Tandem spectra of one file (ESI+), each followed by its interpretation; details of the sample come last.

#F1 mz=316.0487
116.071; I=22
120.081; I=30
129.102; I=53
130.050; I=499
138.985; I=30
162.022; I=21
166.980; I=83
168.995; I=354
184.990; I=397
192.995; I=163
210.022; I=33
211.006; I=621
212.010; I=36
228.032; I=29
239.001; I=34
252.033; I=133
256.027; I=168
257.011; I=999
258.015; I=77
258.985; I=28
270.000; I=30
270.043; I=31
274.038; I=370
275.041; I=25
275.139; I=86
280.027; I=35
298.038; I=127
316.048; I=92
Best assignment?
Likely formula C12H13NO7S ([M+H]+, ion C12H14NO7S+). Likely class: Carboxylic acids and derivatives. Confidence 1.00. It comes off at 130 s.
Peak assignments: 130.050 = C5H8NO3+ (loss of C7H6O4S); 168.995 = C7H5O3S+ (loss of C5H9NO4); 184.990 = C7H5O4S+ (loss of C5H9NO3); 192.995 = C9H5O3S+ (loss of C3H9NO4); 211.006 = C9H7O4S+ (loss of C3H7NO3); 252.033 = C11H10NO4S+ (loss of CH2O2 + H2O); 256.027 = C10H10NO5S+ (loss of C2H4O2); 257.011 = C10H9O6S+ (loss of C2H5NO); 274.038 = C10H12NO6S+ (loss of C2H2O); 298.038 = C12H12NO6S+ (loss of H2O); 316.048 = C12H14NO7S+ precursor

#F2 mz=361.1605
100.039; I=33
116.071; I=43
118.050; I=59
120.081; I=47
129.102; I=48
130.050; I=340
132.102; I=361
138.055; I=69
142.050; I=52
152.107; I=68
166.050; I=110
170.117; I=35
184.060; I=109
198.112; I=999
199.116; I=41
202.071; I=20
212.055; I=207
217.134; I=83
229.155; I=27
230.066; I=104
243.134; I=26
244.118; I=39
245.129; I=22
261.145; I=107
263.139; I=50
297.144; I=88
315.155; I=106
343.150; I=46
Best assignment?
Likely formula C15H24N2O8 ([M+H]+, ion C15H25N2O8+). Likely class: Carboxylic acids and derivatives. Confidence 0.99. It comes off at 141 s.
Peak assignments: 116.071 = C5H10NO2+; 118.050 = C4H8NO3+; 120.081 = C8H10N+; 130.050 = C5H8NO3+; 132.102 = C6H14NO2+; 138.055 = C7H8NO2+; 142.050 = C6H8NO3+; 152.107 = C9H14NO+; 166.050 = C8H8NO3+ (loss of C7H17NO5); 184.060 = C8H10NO4+ (loss of C7H15NO4); 198.112 = C10H16NO3+ (loss of C5H9NO5); 212.055 = C9H10NO5+ (loss of C6H15NO3); 217.134 = C13H17N2O+ (loss of C2H8O7); 230.066 = C9H12NO6+ (loss of C6H13NO2); 261.145 = C11H21N2O5+ (loss of C4H4O3); 263.139 = C14H19N2O3+ (loss of CH6O5); 297.144 = C14H21N2O5+ (loss of CH2O2 + H2O); 315.155 = C14H23N2O6+ (loss of CH2O2); 343.150 = C15H23N2O7+ (loss of H2O)

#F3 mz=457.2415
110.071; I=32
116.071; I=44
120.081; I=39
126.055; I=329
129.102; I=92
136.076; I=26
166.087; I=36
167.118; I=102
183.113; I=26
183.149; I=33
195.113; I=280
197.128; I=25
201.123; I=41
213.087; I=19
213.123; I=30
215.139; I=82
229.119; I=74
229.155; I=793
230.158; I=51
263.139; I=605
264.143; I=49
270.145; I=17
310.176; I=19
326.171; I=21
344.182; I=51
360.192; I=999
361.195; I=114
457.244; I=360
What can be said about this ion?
Likely formula C24H32N4O5 ([M+H]+, ion C24H33N4O5+). Likely class: Polypeptides. Confidence 0.96. It comes off at 153 s.
Possible structures for C24H32N4O5 [M+H]+ (probability): O=C(O)C(Cc1ccccc1)NC(=O)C1CCCN1C(=O)C1CCCN1C(=O)C1CCCN1 (in silico) (0.21); other (0.79)
Peak assignments: 116.071 = C5H10NO2+; 126.055 = C6H8NO2+; 167.118 = C9H15N2O+; 195.113 = C10H15N2O2+; 201.123 = C9H17N2O3+; 215.139 = C10H19N2O3+; 229.119 = C10H17N2O4+; 229.155 = C11H21N2O3+; 263.139 = C14H19N2O3+ (loss of C10H14N2O2); 360.192 = C19H26N3O4+ (loss of C5H7NO); 457.244 = C24H33N4O5+ precursor

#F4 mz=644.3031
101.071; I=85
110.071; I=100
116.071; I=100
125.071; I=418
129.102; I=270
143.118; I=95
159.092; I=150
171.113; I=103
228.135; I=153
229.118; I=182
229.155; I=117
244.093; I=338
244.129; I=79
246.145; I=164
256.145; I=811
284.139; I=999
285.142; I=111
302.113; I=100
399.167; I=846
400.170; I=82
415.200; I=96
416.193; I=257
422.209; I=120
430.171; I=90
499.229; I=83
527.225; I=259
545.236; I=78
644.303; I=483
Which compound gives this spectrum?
Likely formula C30H41N7O9 ([M+H]+, ion C30H42N7O9+). Likely class: Polypeptides. Confidence 0.97. It comes off at 162 s.
Possible structures for C30H41N7O9 [M+H]+ (probability): CC(C)C(NC(=O)C(CCC(N)=O)NC(=O)C(CC(=O)O)NC(=O)C(Cc1c[nH]c2ccccc12)NC(=O)C1CCCN1)C(=O)O (in silico) (0.21); other (0.79)
Peak assignments: 101.071 = C4H9N2O+; 110.071 = C5H8N3+; 116.071 = C5H10NO2+; 125.071 = C6H9N2O+; 143.118 = C7H15N2O+; 159.092 = C10H11N2+; 171.113 = C8H15N2O2+; 228.135 = C10H18N3O3+; 229.118 = C10H17N2O4+; 229.155 = C11H21N2O3+; 256.145 = C15H18N3O+; 284.139 = C16H18N3O2+; 302.113 = C15H16N3O4+; 430.171 = C20H24N5O6+; 499.229 = C24H31N6O6+ (loss of C6H11NO3); 545.236 = C25H33N6O8+ (loss of C5H9NO); 644.303 = C30H42N7O9+ precursor

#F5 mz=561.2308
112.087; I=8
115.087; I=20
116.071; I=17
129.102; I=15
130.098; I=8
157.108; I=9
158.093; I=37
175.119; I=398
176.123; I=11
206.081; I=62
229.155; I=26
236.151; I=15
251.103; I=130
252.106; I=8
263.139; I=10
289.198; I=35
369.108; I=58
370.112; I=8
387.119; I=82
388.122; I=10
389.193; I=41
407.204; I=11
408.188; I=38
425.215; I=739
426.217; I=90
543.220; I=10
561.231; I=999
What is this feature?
Likely formula C25H32N6O9 ([M+H]+, ion C25H33N6O9+). Likely class: Carboxylic acids and derivatives. Confidence 1.00. It comes off at 170 s.
Possible structures for C25H32N6O9 [M+H]+ (probability): N=C(N)NCCCC(NC(=O)C(CCCNC(=O)c1cccc(O)c1O)NC(=O)c1cccc(O)c1O)C(=O)O (in silico) (0.15); other (0.85)
Peak assignments: 158.093 = C6H12N3O2+; 175.119 = C6H15N4O2+; 206.081 = C11H12NO3+; 289.198 = C11H25N6O3+; 369.108 = C19H17N2O6+ (loss of C6H16N4O3); 387.119 = C19H19N2O7+ (loss of C6H14N4O2); 408.188 = C18H26N5O6+ (loss of C7H7NO3); 425.215 = C18H29N6O6+ (loss of C7H4O3); 561.231 = C25H33N6O9+ precursor

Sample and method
Source: Streptomyces sp.
Instrument: Q Exactive
Method: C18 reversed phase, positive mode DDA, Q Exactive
Medium: ISP-2 agar
Time: 14 days
Material: culture extract
Extract: methanol
Project: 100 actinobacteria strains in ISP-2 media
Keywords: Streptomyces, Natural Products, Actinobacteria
